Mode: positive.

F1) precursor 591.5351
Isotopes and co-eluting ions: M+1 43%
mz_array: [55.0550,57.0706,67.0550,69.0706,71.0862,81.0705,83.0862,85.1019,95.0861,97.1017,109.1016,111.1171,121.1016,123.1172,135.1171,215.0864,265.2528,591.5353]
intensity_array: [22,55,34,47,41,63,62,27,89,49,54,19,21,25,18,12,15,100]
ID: The ion is C38H71O4+. Likely class: Glycerolipids. Confidence 1.00. It comes off at 917 s.
Peak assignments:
55.0550 C4H7+
57.0706 C4H9+
67.0550 C5H7+
69.0706 C5H9+
71.0862 C5H11+
81.0705 C6H9+
83.0862 C6H11+
85.1019 C6H13+
95.0861 C7H11+
97.1017 C7H13+
109.1016 C8H13+
111.1171 C8H15+
121.1016 C9H13+
123.1172 C9H15+
135.1171 C10H15+
265.2528 C18H33O+
591.5353 C38H71O4+ (precursor)

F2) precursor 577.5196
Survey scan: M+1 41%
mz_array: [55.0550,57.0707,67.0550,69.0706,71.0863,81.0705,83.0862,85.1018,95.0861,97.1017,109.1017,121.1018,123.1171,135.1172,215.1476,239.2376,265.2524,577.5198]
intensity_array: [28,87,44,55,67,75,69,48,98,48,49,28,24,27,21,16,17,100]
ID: The ion is C37H69O4+. Likely class: Glycerolipids. Confidence 1.00. It comes off at 916 s.
Peak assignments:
55.0550 C4H7+
57.0707 C4H9+
67.0550 C5H7+
69.0706 C5H9+
71.0863 C5H11+
81.0705 C6H9+
83.0862 C6H11+
85.1018 C6H13+
95.0861 C7H11+
97.1017 C7H13+
109.1017 C8H13+
121.1018 C9H13+
123.1171 C9H15+
135.1172 C10H15+
239.2376 C16H31O+
577.5198 C37H69O4+ (precursor)

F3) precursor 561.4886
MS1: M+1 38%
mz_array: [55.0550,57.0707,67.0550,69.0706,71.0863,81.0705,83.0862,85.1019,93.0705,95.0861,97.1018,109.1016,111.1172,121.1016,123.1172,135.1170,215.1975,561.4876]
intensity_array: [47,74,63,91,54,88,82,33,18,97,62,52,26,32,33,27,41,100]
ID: The ion is C36H65O4+. Confidence 1.00. It comes off at 908 s.
Peak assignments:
55.0550 C4H7+
57.0707 C4H9+
67.0550 C5H7+
69.0706 C5H9+
71.0863 C5H11+
81.0705 C6H9+
83.0862 C6H11+
85.1019 C6H13+
93.0705 C7H9+
95.0861 C7H11+
97.1018 C7H13+
109.1016 C8H13+
111.1172 C8H15+
121.1016 C9H13+
123.1172 C9H15+
135.1170 C10H15+
561.4876 C36H65O4+ (precursor)

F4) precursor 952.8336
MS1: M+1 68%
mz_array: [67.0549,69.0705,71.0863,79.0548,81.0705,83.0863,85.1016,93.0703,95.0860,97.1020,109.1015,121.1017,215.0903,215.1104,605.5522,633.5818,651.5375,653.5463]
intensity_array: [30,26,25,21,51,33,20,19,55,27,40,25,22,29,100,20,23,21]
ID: [M+NH4]+ of TG 58:6, C61H106O6 (rule-based lipid annotation). It comes off at 917 s.
Peak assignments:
67.0549 C5H7+
69.0705 C5H9+
71.0863 C5H11+
79.0548 C6H7+
81.0705 C6H9+
83.0863 C6H11+
85.1016 C6H13+
93.0703 C7H9+
95.0860 C7H11+
97.1020 C7H13+
109.1015 C8H13+
121.1017 C9H13+
605.5522 C39H73O4+
651.5375 C43H71O4+

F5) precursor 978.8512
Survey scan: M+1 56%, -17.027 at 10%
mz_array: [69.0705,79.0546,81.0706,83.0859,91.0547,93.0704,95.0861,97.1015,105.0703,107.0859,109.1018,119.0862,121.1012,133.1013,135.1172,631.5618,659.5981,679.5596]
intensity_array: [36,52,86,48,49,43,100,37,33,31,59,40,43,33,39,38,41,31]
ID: Best ion formula, uncertain: C63H112NO6+. It comes off at 915 s.
Peak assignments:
69.0705 C5H9+
79.0546 C6H7+
81.0706 C6H9+
83.0859 C6H11+
91.0547 C7H7+
93.0704 C7H9+
95.0861 C7H11+
97.1015 C7H13+
105.0703 C8H9+
107.0859 C8H11+
109.1018 C8H13+
119.0862 C9H11+
121.1012 C9H13+
133.1013 C10H13+
135.1172 C10H15+
659.5981 C43H79O4+

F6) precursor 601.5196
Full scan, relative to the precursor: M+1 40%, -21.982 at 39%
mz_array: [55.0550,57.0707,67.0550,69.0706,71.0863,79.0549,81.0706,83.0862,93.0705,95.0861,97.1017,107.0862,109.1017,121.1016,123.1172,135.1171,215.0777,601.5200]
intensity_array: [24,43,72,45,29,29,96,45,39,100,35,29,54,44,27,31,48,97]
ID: The ion is C39H69O4+. Likely class: Glycerolipids. Confidence 0.99. It comes off at 909 s.
Peak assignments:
55.0550 C4H7+
57.0707 C4H9+
67.0550 C5H7+
69.0706 C5H9+
71.0863 C5H11+
79.0549 C6H7+
81.0706 C6H9+
83.0862 C6H11+
93.0705 C7H9+
95.0861 C7H11+
97.1017 C7H13+
107.0862 C8H11+
109.1017 C8H13+
121.1016 C9H13+
123.1172 C9H15+
135.1171 C10H15+
601.5200 C39H69O4+ (precursor)

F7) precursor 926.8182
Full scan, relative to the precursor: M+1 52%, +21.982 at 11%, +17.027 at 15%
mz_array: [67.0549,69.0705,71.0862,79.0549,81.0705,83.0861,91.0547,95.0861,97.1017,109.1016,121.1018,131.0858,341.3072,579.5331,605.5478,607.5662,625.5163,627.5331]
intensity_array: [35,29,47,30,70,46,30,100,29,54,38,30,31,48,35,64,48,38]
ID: Best ion formula, uncertain: C59H108NO6+. It comes off at 916 s.
Peak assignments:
67.0549 C5H7+
69.0705 C5H9+
71.0862 C5H11+
79.0549 C6H7+
81.0705 C6H9+
83.0861 C6H11+
91.0547 C7H7+
95.0861 C7H11+
97.1017 C7H13+
109.1016 C8H13+
121.1018 C9H13+
131.0858 C10H11+
341.3072 C21H41O3+

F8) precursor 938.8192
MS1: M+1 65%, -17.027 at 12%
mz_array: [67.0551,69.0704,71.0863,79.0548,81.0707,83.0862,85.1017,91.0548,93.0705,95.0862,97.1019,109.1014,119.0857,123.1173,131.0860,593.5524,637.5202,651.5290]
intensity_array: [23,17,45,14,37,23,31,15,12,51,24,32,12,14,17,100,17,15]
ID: Ion C60H108NO6+, likely [M+NH4]+ of C60H104O6; structure open. Likely class: Glycerolipids. Confidence 0.97. It comes off at 913 s.
Peak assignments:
67.0551 C5H7+
69.0704 C5H9+
71.0863 C5H11+
79.0548 C6H7+
81.0707 C6H9+
83.0862 C6H11+
85.1017 C6H13+
91.0548 C7H7+
93.0705 C7H9+
95.0862 C7H11+
97.1019 C7H13+
109.1014 C8H13+
119.0857 C9H11+
123.1173 C9H15+
131.0860 C10H11+
593.5524 C38H73O4+
637.5202 C42H69O4+

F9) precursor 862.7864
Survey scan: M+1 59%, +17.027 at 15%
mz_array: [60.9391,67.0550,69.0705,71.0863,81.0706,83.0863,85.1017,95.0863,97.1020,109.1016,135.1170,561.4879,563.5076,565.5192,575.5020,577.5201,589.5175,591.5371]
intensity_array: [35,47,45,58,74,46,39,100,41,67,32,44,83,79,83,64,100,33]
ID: Level 3: TG 51:2 | C54H100O6 | [M+NH4]+. It comes off at 911 s.
Peak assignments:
67.0550 C5H7+
69.0705 C5H9+
71.0863 C5H11+
81.0706 C6H9+
83.0863 C6H11+
85.1017 C6H13+
95.0863 C7H11+
97.1020 C7H13+
109.1016 C8H13+
135.1170 C10H15+
563.5076 C36H67O4+
577.5201 C37H69O4+
591.5371 C38H71O4+

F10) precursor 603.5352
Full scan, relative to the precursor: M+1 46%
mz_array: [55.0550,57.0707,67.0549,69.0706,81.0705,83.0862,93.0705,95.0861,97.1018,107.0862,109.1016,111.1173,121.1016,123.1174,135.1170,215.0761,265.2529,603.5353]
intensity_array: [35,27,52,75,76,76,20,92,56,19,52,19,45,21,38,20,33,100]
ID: The ion is C39H71O4+. Likely class: Glycerolipids. Confidence 1.00. It comes off at 909 s.
Peak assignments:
55.0550 C4H7+
57.0707 C4H9+
67.0549 C5H7+
69.0706 C5H9+
81.0705 C6H9+
83.0862 C6H11+
93.0705 C7H9+
95.0861 C7H11+
97.1018 C7H13+
107.0862 C8H11+
109.1016 C8H13+
111.1173 C8H15+
121.1016 C9H13+
123.1174 C9H15+
135.1170 C10H15+
265.2529 C18H33O+
603.5353 C39H71O4+ (precursor)

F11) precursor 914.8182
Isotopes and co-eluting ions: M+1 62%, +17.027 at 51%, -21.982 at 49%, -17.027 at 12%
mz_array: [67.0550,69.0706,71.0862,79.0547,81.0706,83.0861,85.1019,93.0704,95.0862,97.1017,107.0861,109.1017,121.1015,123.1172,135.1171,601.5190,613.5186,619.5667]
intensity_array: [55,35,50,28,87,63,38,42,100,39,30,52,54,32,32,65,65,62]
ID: Lipid: TG 55:4 (C58H104O6, [M+NH4]+). It comes off at 917 s.
Peak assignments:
67.0550 C5H7+
69.0706 C5H9+
71.0862 C5H11+
79.0547 C6H7+
81.0706 C6H9+
83.0861 C6H11+
85.1019 C6H13+
93.0704 C7H9+
95.0862 C7H11+
97.1017 C7H13+
107.0861 C8H11+
109.1017 C8H13+
121.1015 C9H13+
123.1172 C9H15+
135.1171 C10H15+
619.5667 C40H75O4+

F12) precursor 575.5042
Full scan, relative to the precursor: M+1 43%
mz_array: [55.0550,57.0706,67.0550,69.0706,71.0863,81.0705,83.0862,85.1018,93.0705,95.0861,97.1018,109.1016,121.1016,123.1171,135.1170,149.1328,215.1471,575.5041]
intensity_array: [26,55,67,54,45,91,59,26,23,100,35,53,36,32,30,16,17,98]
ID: The ion is C37H67O4+. Likely class: Glycerolipids. Confidence 1.00. It comes off at 916 s.
Peak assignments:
55.0550 C4H7+
57.0706 C4H9+
67.0550 C5H7+
69.0706 C5H9+
71.0863 C5H11+
81.0705 C6H9+
83.0862 C6H11+
85.1018 C6H13+
93.0705 C7H9+
95.0861 C7H11+
97.1018 C7H13+
109.1016 C8H13+
121.1016 C9H13+
123.1171 C9H15+
135.1170 C10H15+
149.1328 C11H17+
575.5041 C37H67O4+ (precursor)

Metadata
Organism: Danio rerio
Mass spectrometer: Thermo Q Exactive HF-X Orbitrap
Preparation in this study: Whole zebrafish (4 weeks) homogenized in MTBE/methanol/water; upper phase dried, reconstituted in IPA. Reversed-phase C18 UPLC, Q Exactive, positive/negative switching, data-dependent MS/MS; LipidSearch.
Genotype: wild type
Method: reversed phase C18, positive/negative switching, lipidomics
Time: 4 weeks
Material: muscle
Run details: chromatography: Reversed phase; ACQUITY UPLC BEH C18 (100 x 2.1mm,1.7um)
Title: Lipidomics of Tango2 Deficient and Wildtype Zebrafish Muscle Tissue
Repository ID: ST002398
